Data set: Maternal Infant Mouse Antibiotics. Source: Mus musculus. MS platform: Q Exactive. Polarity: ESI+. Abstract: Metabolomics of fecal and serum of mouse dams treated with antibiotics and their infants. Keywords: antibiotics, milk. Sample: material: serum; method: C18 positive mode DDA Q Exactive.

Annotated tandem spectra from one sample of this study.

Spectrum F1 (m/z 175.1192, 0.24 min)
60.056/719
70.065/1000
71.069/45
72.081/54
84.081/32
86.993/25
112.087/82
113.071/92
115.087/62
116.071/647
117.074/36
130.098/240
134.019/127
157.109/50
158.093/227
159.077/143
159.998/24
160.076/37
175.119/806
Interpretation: Level 2: Arginine | C6H14N4O2 | [M+H]+ | O=C(O)C(N)CCCNC(=N)N.
Peak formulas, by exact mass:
- 70.065 = C4H8N+
- 72.081 = C4H10N+
- 112.087 = C5H10N3+
- 113.071 = C5H9N2O+
- 115.087 = C5H11N2O+
- 116.071 = C5H10NO2+ (*CCCC(N)C(=O)O)
- 130.098 = C5H12N3O+
- 157.109 = C6H13N4O+
- 158.093 = C6H12N3O2+
- 175.119 = precursor

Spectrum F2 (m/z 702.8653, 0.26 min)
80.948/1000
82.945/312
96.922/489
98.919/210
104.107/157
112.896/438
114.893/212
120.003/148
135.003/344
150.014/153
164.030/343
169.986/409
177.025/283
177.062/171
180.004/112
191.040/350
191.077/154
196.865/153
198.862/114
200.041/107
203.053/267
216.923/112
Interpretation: Unassigned.

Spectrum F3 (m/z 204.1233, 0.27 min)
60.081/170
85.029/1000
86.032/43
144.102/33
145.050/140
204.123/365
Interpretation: C9H18NO4, seen as [M]+. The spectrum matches Acetylcarnitine, CC(=O)OC(CC(=O)O)C[N+](C)(C)C (MSI level 2).
Peak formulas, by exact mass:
- 60.081 = C3H10N+ protonated trimethylamine
- 85.029 = C4H5O2+ acylcarnitine marker
- 144.102 = C7H14NO2+
- 145.050 = C6H9O4+ (*CC(CC(=O)O)OC(C)=O)
- 204.123 = precursor

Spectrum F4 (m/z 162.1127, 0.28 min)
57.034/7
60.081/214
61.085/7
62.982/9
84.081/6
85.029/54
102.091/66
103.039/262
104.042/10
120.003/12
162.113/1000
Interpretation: Ion formula C7H16NO3+; adduct and structure open.
Peak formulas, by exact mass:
- 60.081 = C3H10N+
- 85.029 = C4H5O2+
- 102.091 = C5H12NO+
- 103.039 = C4H7O3+
- 162.113 = precursor

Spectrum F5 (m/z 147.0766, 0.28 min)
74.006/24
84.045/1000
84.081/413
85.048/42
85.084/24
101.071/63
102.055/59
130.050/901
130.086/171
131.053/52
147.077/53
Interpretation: [M+H]+, C5H10N2O3, N=C(O)CCC(N)C(=O)O, Glutamine [level 2].
Peak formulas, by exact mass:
- 84.045 = C4H6NO+
- 101.071 = C4H9N2O+
- 102.055 = C4H8NO2+
- 130.050 = C5H8NO3+
- 147.077 = precursor

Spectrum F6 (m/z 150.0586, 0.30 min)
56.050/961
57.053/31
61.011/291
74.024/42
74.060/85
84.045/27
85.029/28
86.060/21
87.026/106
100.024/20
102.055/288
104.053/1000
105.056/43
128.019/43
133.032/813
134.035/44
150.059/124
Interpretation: C5H11NO2S, seen as [M+H]+. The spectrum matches Methionine, CSCCC(N)C(=O)O (MSI level 2).
Peak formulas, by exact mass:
- 56.050 = C3H6N+
- 61.011 = C2H5S+
- 74.024 = C2H4NO2+
- 74.060 = C3H8NO+
- 84.045 = C4H6NO+
- 85.029 = C4H5O2+
- 87.026 = C4H7S+
- 102.055 = C4H8NO2+
- 104.053 = C4H10NS+
- 133.032 = C5H9O2S+
- 150.059 = precursor

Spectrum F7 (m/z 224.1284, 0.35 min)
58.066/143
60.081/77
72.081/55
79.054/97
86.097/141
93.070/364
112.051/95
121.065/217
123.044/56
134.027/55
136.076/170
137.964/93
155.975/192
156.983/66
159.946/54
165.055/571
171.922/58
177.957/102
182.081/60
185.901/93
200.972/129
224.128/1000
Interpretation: Ion formula C12H18NO3+; adduct and structure open.
Peak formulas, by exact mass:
- 58.066 = C3H8N+
- 60.081 = C3H10N+
- 72.081 = C4H10N+
- 79.054 = C6H7+
- 86.097 = C5H12N+
- 93.070 = C7H9+
- 121.065 = C8H9O+
- 123.044 = C7H7O2+
- 136.076 = C8H10NO+
- 165.055 = C9H9O3+
- 182.081 = C9H12NO3+
- 224.128 = precursor

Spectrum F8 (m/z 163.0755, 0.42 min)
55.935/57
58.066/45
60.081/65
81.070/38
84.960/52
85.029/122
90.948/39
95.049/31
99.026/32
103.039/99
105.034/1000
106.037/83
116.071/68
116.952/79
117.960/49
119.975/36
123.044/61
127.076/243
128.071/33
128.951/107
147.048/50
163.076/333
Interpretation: Ion formula C10H11O2+; adduct and structure open. Possibly formed in the source.
Peak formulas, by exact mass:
- 85.029 = C4H5O2+
- 105.034 = C7H5O+
- 123.044 = C7H7O2+
- 163.076 = precursor

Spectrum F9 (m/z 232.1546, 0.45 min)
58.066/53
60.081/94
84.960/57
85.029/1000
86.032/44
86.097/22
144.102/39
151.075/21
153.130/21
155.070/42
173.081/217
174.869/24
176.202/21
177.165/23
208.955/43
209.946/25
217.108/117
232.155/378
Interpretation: Level 3: CAR 4:0 | C11H21NO4 | [M+H]+.
Peak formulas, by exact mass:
- 58.066 = C3H8N+
- 60.081 = C3H10N+
- 85.029 = C4H5O2+
- 155.070 = C8H11O3+
- 173.081 = C8H13O4+
- 232.155 = precursor

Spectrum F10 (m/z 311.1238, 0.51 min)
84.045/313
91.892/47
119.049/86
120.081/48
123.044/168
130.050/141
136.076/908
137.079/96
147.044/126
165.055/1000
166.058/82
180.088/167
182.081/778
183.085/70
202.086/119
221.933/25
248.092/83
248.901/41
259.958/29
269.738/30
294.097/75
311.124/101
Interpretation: Neutral formula C14H18N2O6 ([M+H]+); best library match Glutamyltyrosine, SMILES NC(CCC(O)=NC(Cc1ccc(O)cc1)C(=O)O)C(=O)O.
Peak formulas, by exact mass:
- 84.045 = C4H6NO+
- 119.049 = C8H7O+
- 123.044 = C7H7O2+
- 130.050 = C5H8NO3+
- 136.076 = C8H10NO+ tyrosine immonium
- 147.044 = C9H7O2+
- 165.055 = C9H9O3+ (*C(Cc1ccc(O)cc1)C(=O)O)
- 182.081 = C9H12NO3+
- 202.086 = C12H12NO2+
- 248.092 = C13H14NO4+
- 294.097 = C14H16NO6+
- 311.124 = precursor

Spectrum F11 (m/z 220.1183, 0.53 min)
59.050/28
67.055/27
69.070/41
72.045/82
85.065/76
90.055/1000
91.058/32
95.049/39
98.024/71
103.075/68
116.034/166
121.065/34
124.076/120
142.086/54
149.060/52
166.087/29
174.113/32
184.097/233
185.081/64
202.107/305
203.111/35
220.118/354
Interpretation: [M+H]+ of pantothenic acid (C9H17NO5); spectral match. CC(C)(CO)C(O)C(=O)NCCC(=O)O.
Peak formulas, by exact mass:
- 59.050 = C3H7O+
- 67.055 = C5H7+
- 69.070 = C5H9+
- 72.045 = C3H6NO+
- 85.065 = C5H9O+
- 90.055 = C3H8NO2+
- 95.049 = C6H7O+
- 98.024 = C4H4NO2+
- 103.075 = C5H11O2+ (*C(O)C(C)(C)CO)
- 116.034 = C4H6NO3+ (*C(=O)NCCC(=O)O)
- 124.076 = C7H10NO+
- 142.086 = C7H12NO2+
- 166.087 = C9H12NO2+
- 174.113 = C8H16NO3+
- 184.097 = C9H14NO3+
- 202.107 = C9H16NO4+
- 220.118 = precursor

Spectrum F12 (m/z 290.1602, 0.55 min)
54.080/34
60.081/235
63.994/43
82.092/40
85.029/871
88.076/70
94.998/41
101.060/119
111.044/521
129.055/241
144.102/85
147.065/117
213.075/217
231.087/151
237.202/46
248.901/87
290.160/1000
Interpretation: CAR 6:1;O2, C13H23NO6, [M+H]+ (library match).
Peak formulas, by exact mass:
- 60.081 = C3H10N+
- 85.029 = C4H5O2+
- 101.060 = C5H9O2+
- 111.044 = C6H7O2+
- 129.055 = C6H9O3+
- 144.102 = C7H14NO2+
- 213.075 = C10H13O5+
- 231.087 = C10H15O6+
- 290.160 = precursor
